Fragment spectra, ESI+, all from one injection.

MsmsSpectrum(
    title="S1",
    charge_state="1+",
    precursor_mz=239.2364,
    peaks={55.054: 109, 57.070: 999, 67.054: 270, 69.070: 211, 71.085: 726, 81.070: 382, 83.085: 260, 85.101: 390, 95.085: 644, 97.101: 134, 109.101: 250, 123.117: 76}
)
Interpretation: Ion formula C16H31O+; adduct and structure open. RT = 0.0 min.
Fragment ions: m/z 123.117 C9H15+; m/z 109.101 C8H13+; m/z 97.101 C7H13+; m/z 95.085 C7H11+; m/z 85.101 C6H13+; m/z 83.085 C6H11+; m/z 81.070 C6H9+; m/z 71.085 C5H11+; m/z 69.070 C5H9+; m/z 67.054 C5H7+; m/z 57.070 C4H9+; m/z 55.054 C4H7+

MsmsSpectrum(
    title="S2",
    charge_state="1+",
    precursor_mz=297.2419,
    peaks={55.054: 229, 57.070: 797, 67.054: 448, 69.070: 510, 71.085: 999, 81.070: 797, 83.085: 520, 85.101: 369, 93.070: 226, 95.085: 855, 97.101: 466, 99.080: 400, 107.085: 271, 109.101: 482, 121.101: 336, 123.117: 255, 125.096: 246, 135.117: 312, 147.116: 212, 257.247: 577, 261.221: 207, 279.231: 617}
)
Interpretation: Ion formula C18H33O3+; adduct and structure open. RT = 0.1 min.
Fragment ions: m/z 279.231 C18H31O2+ loss of H2O; m/z 261.221 C18H29O+ loss of 2 H2O; m/z 147.116 C11H15+; m/z 135.117 C10H15+; m/z 125.096 C8H13O+; m/z 123.117 C9H15+; m/z 109.101 C8H13+; m/z 107.085 C8H11+; m/z 99.080 C6H11O+; m/z 97.101 C7H13+; m/z 95.085 C7H11+; m/z 93.070 C7H9+; m/z 85.101 C6H13+; m/z 83.085 C6H11+; m/z 81.070 C6H9+; m/z 71.085 C5H11+; m/z 69.070 C5H9+; m/z 67.054 C5H7+; m/z 57.070 C4H9+; m/z 55.054 C4H7+

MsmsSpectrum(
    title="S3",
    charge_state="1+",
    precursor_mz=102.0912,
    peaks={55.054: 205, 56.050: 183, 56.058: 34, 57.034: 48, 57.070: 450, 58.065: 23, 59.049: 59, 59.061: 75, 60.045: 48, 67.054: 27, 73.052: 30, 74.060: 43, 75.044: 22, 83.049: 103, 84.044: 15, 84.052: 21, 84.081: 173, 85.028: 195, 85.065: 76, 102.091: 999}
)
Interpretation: Ion formula C5H12NO+; adduct and structure open. RT = 0.1 min.
Fragment ions: m/z 102.091 precursor; m/z 85.065 C5H9O+ loss of NH3; m/z 84.081 C5H10N+ loss of H2O; m/z 74.060 C3H8NO+ loss of C2H4; m/z 67.054 C5H7+ loss of H2O + NH3; m/z 60.045 C2H6NO+ loss of C3H6; m/z 59.049 C3H7O+ loss of C2H5N; m/z 58.065 C3H8N+ loss of C2H4O; m/z 57.070 C4H9+ loss of CH3NO; m/z 57.034 C3H5O+ loss of C2H7N; m/z 56.050 C3H6N+ loss of C2H6O; m/z 55.054 C4H7+ loss of CH5NO

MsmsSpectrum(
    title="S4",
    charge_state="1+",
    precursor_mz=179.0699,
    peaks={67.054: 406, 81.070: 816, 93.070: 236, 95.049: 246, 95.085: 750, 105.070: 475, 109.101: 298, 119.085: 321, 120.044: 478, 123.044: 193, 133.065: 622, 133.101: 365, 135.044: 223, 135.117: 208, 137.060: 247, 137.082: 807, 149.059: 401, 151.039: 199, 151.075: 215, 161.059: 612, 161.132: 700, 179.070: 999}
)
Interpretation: Ion formula C10H11O3+; adduct and structure open. RT = 0.1 min.
Fragment ions: m/z 179.070 precursor; m/z 161.059 C10H9O2+ loss of H2O; m/z 151.075 C9H11O2+ loss of CO; m/z 151.039 C8H7O3+ loss of C2H4; m/z 149.059 C9H9O2+ loss of CH2O; m/z 137.060 C8H9O2+ loss of C2H2O; m/z 135.044 C8H7O2+ loss of C2H4O; m/z 133.065 C9H9O+ loss of CH2O2; m/z 123.044 C7H7O2+ loss of C3H4O; m/z 105.070 C8H9+ loss of C2H2O3; m/z 95.085 C7H11+ loss of C3O3; m/z 95.049 C6H7O+ loss of C4H4O2; m/z 93.070 C7H9+ loss of C3H2O3; m/z 81.070 C6H9+ loss of C4H2O3; m/z 67.054 C5H7+

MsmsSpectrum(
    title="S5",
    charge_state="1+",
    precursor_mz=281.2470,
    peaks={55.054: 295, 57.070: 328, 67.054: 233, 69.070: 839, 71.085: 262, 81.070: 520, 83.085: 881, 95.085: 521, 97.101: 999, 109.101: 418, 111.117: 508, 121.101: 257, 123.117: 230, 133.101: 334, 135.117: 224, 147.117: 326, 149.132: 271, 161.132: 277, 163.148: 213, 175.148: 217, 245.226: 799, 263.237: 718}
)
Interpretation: Ion formula C18H33O2+; adduct and structure open. RT = 0.2 min.
Fragment ions: m/z 263.237 C18H31O+ loss of H2O; m/z 245.226 C18H29+ loss of 2 H2O; m/z 163.148 C12H19+; m/z 149.132 C11H17+; m/z 147.117 C11H15+; m/z 135.117 C10H15+; m/z 133.101 C10H13+; m/z 123.117 C9H15+; m/z 111.117 C8H15+; m/z 109.101 C8H13+; m/z 97.101 C7H13+; m/z 95.085 C7H11+; m/z 83.085 C6H11+; m/z 81.070 C6H9+; m/z 71.085 C5H11+; m/z 69.070 C5H9+; m/z 67.054 C5H7+; m/z 57.070 C4H9+; m/z 55.054 C4H7+

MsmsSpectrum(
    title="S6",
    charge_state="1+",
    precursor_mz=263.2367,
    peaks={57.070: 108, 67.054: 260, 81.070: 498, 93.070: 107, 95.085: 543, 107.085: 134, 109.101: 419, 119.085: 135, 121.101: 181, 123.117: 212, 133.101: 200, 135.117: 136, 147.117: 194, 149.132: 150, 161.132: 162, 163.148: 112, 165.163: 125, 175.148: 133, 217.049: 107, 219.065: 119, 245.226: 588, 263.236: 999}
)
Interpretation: Ion formula C18H31O+; adduct and structure open. RT = 0.2 min.
Fragment ions: m/z 263.236 precursor; m/z 245.226 C18H29+ loss of H2O; m/z 175.148 C13H19+ loss of C5H12O; m/z 165.163 C12H21+ loss of C6H10O; m/z 163.148 C12H19+; m/z 161.132 C12H17+; m/z 149.132 C11H17+; m/z 147.117 C11H15+; m/z 135.117 C10H15+; m/z 133.101 C10H13+; m/z 123.117 C9H15+; m/z 119.085 C9H11+; m/z 109.101 C8H13+; m/z 107.085 C8H11+; m/z 95.085 C7H11+; m/z 93.070 C7H9+; m/z 81.070 C6H9+; m/z 67.054 C5H7+; m/z 57.070 C4H9+

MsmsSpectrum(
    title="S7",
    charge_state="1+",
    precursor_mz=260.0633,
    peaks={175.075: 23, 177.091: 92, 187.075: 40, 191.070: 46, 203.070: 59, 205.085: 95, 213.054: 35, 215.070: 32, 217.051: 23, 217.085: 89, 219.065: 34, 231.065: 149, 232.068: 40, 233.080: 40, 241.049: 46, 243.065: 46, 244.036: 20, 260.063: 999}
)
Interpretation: Unknown. RT = 0.2 min

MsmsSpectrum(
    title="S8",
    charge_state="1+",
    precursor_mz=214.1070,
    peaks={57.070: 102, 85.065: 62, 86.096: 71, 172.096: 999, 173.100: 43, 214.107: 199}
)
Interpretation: Ion formula C10H16NO4+; adduct and structure open. Possibly formed in the source. RT = 0.2 min.
Fragment ions: m/z 214.107 precursor; m/z 172.096 C8H14NO3+ loss of C2H2O; m/z 86.096 C5H12N+; m/z 85.065 C5H9O+; m/z 57.070 C4H9+

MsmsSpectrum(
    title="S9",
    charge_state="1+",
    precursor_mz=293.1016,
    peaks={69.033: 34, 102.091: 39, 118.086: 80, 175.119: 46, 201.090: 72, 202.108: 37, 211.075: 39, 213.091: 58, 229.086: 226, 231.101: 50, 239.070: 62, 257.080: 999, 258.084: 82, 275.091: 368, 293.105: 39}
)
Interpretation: Formula C15H16O6, ion [M+H]+. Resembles Altenuene (COc1cc(O)c2c(c1)C1=CC(O)C(O)CC1(C)OC2=O) but not peak for peak; possibly an isomer. RT = 0.2 min.
Fragment ions: m/z 275.091 C15H15O5+ loss of H2O; m/z 257.080 C15H13O4+ loss of 2 H2O; m/z 239.070 C15H11O3+ loss of 3 H2O; m/z 231.101 C14H15O3+ loss of CH2O3; m/z 229.086 C14H13O3+ loss of CH2O2 + H2O; m/z 213.091 C14H13O2+ loss of CH4O4; m/z 211.075 C14H11O2+ loss of CH6O4; m/z 201.090 C13H13O2+ loss of C2H4O4; m/z 69.033 C4H5O+

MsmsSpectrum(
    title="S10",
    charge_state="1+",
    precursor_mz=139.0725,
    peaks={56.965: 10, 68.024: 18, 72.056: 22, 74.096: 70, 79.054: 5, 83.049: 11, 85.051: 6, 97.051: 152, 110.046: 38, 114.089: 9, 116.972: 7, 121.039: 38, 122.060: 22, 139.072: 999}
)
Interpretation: Ion formula C4H7N6+; adduct and structure open. Possibly formed in the source. RT = 0.3 min

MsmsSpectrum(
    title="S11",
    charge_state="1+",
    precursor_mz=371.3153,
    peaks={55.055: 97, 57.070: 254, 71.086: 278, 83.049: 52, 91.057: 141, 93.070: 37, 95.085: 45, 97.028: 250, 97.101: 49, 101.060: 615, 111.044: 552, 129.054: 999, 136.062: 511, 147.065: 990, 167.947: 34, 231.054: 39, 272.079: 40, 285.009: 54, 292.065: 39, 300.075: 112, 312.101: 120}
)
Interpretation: Level 3: C22H42O4 | [M+H]+ | Di(2-ethylhexyl) adipate or isomer | CCCCC(CC)COC(=O)CCCCC(=O)OCC(CC)CCCC. RT = 0.4 min.
Fragment ions: m/z 147.065 C6H11O4+; m/z 129.054 C6H9O3+; m/z 111.044 C6H7O2+; m/z 101.060 C5H9O2+; m/z 83.049 C5H7O+; m/z 71.086 C5H11+; m/z 57.070 C4H9+; m/z 55.055 C4H7+

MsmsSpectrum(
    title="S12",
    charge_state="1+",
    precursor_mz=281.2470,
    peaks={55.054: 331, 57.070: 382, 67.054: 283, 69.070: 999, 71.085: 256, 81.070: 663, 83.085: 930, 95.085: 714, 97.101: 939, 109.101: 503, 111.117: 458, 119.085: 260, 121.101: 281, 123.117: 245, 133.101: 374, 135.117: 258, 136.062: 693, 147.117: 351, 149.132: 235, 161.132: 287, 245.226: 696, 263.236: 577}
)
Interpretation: Ion formula C18H33O2+; adduct and structure open. Class: Fatty Acyls. RT = 0.4 min.
Fragment ions: m/z 263.236 C18H31O+ loss of H2O; m/z 245.226 C18H29+ loss of 2 H2O; m/z 149.132 C11H17+; m/z 147.117 C11H15+; m/z 135.117 C10H15+; m/z 133.101 C10H13+; m/z 123.117 C9H15+; m/z 119.085 C9H11+; m/z 111.117 C8H15+; m/z 109.101 C8H13+; m/z 97.101 C7H13+; m/z 95.085 C7H11+; m/z 83.085 C6H11+; m/z 81.070 C6H9+; m/z 71.085 C5H11+; m/z 69.070 C5H9+; m/z 67.054 C5H7+; m/z 57.070 C4H9+; m/z 55.054 C4H7+

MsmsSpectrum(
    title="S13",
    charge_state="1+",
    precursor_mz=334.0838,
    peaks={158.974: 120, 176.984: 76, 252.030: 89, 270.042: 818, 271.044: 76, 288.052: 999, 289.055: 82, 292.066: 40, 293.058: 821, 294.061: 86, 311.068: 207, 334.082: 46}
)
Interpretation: No annotation. RT = 0.5 min

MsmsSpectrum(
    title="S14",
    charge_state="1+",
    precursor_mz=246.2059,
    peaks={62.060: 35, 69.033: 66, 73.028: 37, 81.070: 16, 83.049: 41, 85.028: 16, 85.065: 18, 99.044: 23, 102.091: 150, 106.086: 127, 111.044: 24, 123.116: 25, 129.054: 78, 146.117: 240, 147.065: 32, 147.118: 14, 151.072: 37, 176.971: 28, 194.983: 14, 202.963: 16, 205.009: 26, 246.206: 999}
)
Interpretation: Ion formula C13H28NO3+; adduct and structure open. RT = 0.5 min.
Fragment ions: m/z 246.206 precursor; m/z 146.117 C7H16NO2+; m/z 129.054 C6H9O3+; m/z 123.116 C9H15+; m/z 111.044 C6H7O2+; m/z 106.086 C4H12NO2+; m/z 102.091 C5H12NO+; m/z 99.044 C5H7O2+; m/z 85.065 C5H9O+; m/z 85.028 C4H5O2+; m/z 83.049 C5H7O+; m/z 81.070 C6H9+; m/z 73.028 C3H5O2+; m/z 69.033 C4H5O+; m/z 62.060 C2H8NO+

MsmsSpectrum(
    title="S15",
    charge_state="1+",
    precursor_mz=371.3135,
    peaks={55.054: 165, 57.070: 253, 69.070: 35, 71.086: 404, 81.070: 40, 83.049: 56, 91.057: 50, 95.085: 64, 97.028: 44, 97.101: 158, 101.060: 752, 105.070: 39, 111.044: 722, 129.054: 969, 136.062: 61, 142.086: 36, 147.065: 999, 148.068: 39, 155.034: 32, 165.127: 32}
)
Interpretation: [M+H]+, C22H42O4, CCCCC(CC)COC(=O)CCCCC(=O)OCC(CC)CCCC, Di(2-ethylhexyl) adipate [level 2]. RT = 0.6 min.
Fragment ions: m/z 147.065 C6H11O4+; m/z 129.054 C6H9O3+; m/z 111.044 C6H7O2+; m/z 101.060 C5H9O2+; m/z 83.049 C5H7O+; m/z 71.086 C5H11+; m/z 57.070 C4H9+ (*CCCC); m/z 55.054 C4H7+

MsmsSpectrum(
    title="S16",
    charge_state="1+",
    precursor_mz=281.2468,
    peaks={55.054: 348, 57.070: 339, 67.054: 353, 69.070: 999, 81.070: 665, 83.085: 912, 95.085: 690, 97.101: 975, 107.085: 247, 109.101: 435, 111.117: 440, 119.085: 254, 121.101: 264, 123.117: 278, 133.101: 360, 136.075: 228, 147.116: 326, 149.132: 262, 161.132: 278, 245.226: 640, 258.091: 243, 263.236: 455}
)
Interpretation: [M+H]+ of FA 18:2, C18H32O2; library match, given at the level the spectrum supports. RT = 0.6 min.
Fragment ions: m/z 263.236 C18H31O+ loss of H2O; m/z 245.226 C18H29+ loss of 2 H2O; m/z 149.132 C11H17+; m/z 147.116 C11H15+; m/z 133.101 C10H13+; m/z 123.117 C9H15+; m/z 119.085 C9H11+; m/z 111.117 C8H15+; m/z 109.101 C8H13+; m/z 107.085 C8H11+; m/z 97.101 C7H13+; m/z 95.085 C7H11+; m/z 83.085 C6H11+; m/z 81.070 C6H9+; m/z 69.070 C5H9+; m/z 67.054 C5H7+; m/z 57.070 C4H9+

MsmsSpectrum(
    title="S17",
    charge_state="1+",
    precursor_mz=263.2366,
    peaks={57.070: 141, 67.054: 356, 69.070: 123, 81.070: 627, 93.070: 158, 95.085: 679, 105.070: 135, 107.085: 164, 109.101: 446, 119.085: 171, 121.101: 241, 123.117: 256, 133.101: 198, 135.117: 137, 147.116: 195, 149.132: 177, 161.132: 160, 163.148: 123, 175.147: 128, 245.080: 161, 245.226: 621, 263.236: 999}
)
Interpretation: Ion formula C18H31O+; adduct and structure open. Class: Fatty Acyls. RT = 0.6 min.
Fragment ions: m/z 263.236 precursor; m/z 245.226 C18H29+ loss of H2O; m/z 175.147 C13H19+ loss of C5H12O; m/z 163.148 C12H19+; m/z 161.132 C12H17+; m/z 149.132 C11H17+; m/z 147.116 C11H15+; m/z 135.117 C10H15+; m/z 133.101 C10H13+; m/z 123.117 C9H15+; m/z 119.085 C9H11+; m/z 109.101 C8H13+; m/z 107.085 C8H11+; m/z 105.070 C8H9+; m/z 95.085 C7H11+; m/z 93.070 C7H9+; m/z 81.070 C6H9+; m/z 69.070 C5H9+; m/z 67.054 C5H7+; m/z 57.070 C4H9+

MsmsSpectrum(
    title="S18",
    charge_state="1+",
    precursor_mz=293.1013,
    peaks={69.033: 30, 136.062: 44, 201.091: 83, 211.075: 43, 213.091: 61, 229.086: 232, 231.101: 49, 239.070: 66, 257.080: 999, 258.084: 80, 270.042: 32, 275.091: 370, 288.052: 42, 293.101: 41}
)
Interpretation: Altenuene, C15H16O6, [M+H]+, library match (level 2). SMILES C1(O)C=C2c3cc(OC)cc(O)c3C(=O)OC2(C)CC1O Regioisomers cannot be ruled out by MS2. RT = 0.6 min.
Fragment ions: m/z 293.101 precursor; m/z 275.091 C15H15O5+ loss of H2O; m/z 257.080 C15H13O4+ loss of 2 H2O; m/z 239.070 C15H11O3+ loss of 3 H2O; m/z 231.101 C14H15O3+ loss of CH2O3; m/z 229.086 C14H13O3+ loss of CH2O2 + H2O; m/z 213.091 C14H13O2+ loss of CH4O4; m/z 211.075 C14H11O2+ loss of CH6O4; m/z 201.091 C13H13O2+ loss of C2H4O4; m/z 69.033 C4H5O+

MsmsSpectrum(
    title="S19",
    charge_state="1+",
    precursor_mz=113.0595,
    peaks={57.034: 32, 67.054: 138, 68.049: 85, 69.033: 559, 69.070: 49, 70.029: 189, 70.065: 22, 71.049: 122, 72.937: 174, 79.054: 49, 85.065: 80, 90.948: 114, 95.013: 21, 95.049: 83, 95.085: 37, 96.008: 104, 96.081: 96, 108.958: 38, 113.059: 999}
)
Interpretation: Ion formula C6H9O2+; adduct and structure open. RT = 0.6 min.
Chance of each structure for C6H10O3 [M+H-H2O]+: (Hydroxyethyl)methacrylate, C=C(C)C(=O)OCCO, p=0.14; none of these, p=0.86
Fragment ions: m/z 113.059 precursor; m/z 95.049 C6H7O+ loss of H2O; m/z 85.065 C5H9O+ loss of CO; m/z 71.049 C4H7O+ loss of C2H2O; m/z 69.070 C5H9+ loss of CO2; m/z 69.033 C4H5O+ loss of C2H4O; m/z 67.054 C5H7+ loss of CH2O2; m/z 57.034 C3H5O+ loss of C3H4O

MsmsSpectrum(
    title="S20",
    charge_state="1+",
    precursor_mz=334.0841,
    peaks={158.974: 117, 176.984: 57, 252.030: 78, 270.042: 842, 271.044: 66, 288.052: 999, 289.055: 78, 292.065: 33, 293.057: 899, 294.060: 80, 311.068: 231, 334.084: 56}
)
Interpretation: No confident match or formula. RT = 0.6 min

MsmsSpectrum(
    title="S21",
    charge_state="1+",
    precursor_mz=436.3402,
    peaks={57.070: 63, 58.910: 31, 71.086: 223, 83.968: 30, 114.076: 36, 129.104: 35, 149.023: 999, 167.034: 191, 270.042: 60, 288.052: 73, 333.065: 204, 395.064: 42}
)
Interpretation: Ion C26H46NO4+, likely [M+NH4]+ of C26H42O4; structure open. RT = 0.7 min.
Chance of each structure for C26H42O4 [M+NH4]+: Dinonyl phthalate, CCCCCCCCCOC(=O)c1ccccc1C(=O)OCCCCCCCCC, p=0.11; Octyl decyl phthalate, CCCCCCCCCCOC(=O)c1ccccc1C(=O)OCCCCCCCC, p=0.05; 1-O-heptyl 2-O-undecyl benzene-1,2-dicarboxylate, CCCCCCCCCCCOC(=O)c1ccccc1C(=O)OCCCCCCC, p=0.04; bis(2-ethylheptyl) benzene-1,2-dicarboxylate, CCCCCC(CC)COC(=O)c1ccccc1C(=O)OCC(CC)CCCCC, p=0.03; none of these, p=0.77
Fragment ions: m/z 167.034 C8H7O4+; m/z 149.023 C8H5O3+; m/z 71.086 C5H11+; m/z 57.070 C4H9+

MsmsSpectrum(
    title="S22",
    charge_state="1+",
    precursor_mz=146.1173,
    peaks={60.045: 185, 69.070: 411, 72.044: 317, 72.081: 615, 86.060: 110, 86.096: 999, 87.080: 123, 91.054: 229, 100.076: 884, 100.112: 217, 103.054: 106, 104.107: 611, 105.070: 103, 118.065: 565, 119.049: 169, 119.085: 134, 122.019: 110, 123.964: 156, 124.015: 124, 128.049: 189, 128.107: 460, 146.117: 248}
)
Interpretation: Ion formula C7H16NO2+; adduct and structure open. RT = 0.7 min.
Fragment ions: m/z 146.117 precursor; m/z 128.107 C7H14NO+ loss of H2O; m/z 104.107 C5H14NO+ loss of C2H2O; m/z 100.112 C6H14N+ loss of CH2O2; m/z 100.076 C5H10NO+ loss of C2H6O; m/z 87.080 C5H11O+ loss of C2H5NO; m/z 86.096 C5H12N+ loss of C2H4O2; m/z 86.060 C4H8NO+ loss of C3H8O; m/z 72.081 C4H10N+ loss of C3H6O2; m/z 72.044 C3H6NO+ loss of C4H10O; m/z 69.070 C5H9+ loss of C2H7NO2; m/z 60.045 C2H6NO+ loss of C5H10O

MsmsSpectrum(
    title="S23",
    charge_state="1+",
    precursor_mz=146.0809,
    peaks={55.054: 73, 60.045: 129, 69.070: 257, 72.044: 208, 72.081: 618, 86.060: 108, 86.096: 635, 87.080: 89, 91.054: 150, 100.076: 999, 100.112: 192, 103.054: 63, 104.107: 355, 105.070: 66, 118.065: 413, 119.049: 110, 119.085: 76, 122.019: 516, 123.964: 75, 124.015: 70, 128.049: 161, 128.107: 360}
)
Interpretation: Ion C6H12NO3+, likely [M+H]+ of C6H11NO3; structure open. RT = 0.7 min.
Chance of each structure for C6H11NO3 [M+H]+: 2-formamido-3-methylbutanoic acid, CC(C)C(NC=O)C(=O)O, p=0.48; none of these, p=0.52
Fragment ions: m/z 100.076 C5H10NO+ loss of CH2O2; m/z 87.080 C5H11O+ loss of CHNO2; m/z 86.060 C4H8NO+ loss of C2H4O2; m/z 72.081 C4H10N+ loss of C2H2O3; m/z 72.044 C3H6NO+ loss of C3H6O2; m/z 69.070 C5H9+ loss of CH3NO3; m/z 60.045 C2H6NO+ loss of C4H6O2; m/z 55.054 C4H7+ loss of C2H5NO3

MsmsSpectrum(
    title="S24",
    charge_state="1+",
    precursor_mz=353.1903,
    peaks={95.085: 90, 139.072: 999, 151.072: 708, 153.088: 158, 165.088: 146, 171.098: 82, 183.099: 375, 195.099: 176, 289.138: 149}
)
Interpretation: No confident match or formula. RT = 0.7 min

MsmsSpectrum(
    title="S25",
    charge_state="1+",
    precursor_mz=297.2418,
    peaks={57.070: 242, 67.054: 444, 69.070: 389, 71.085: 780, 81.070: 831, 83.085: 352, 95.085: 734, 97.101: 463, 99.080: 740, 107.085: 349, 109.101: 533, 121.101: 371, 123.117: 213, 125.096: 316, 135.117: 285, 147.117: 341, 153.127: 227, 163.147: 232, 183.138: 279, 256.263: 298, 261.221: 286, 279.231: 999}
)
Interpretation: Ion formula C18H33O3+; adduct and structure open. RT = 0.7 min.
Fragment ions: m/z 279.231 C18H31O2+ loss of H2O; m/z 261.221 C18H29O+ loss of 2 H2O; m/z 183.138 C11H19O2+; m/z 163.147 C12H19+; m/z 153.127 C10H17O+; m/z 147.117 C11H15+; m/z 135.117 C10H15+; m/z 125.096 C8H13O+; m/z 123.117 C9H15+; m/z 109.101 C8H13+; m/z 107.085 C8H11+; m/z 99.080 C6H11O+; m/z 97.101 C7H13+; m/z 95.085 C7H11+; m/z 83.085 C6H11+; m/z 81.070 C6H9+; m/z 71.085 C5H11+; m/z 69.070 C5H9+; m/z 67.054 C5H7+; m/z 57.070 C4H9+

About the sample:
Species: Alternaria
Mass spectrometer: Q Exactive
Preparation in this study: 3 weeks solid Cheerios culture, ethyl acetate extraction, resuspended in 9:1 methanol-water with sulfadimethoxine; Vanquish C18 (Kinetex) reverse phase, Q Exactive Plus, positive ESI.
Extract: ethyl acetate
Method: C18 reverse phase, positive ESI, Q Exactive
Material: fungal culture extract
Time: 3 weeks
Title: Chemical and Genetic Fungal Diversity
Repository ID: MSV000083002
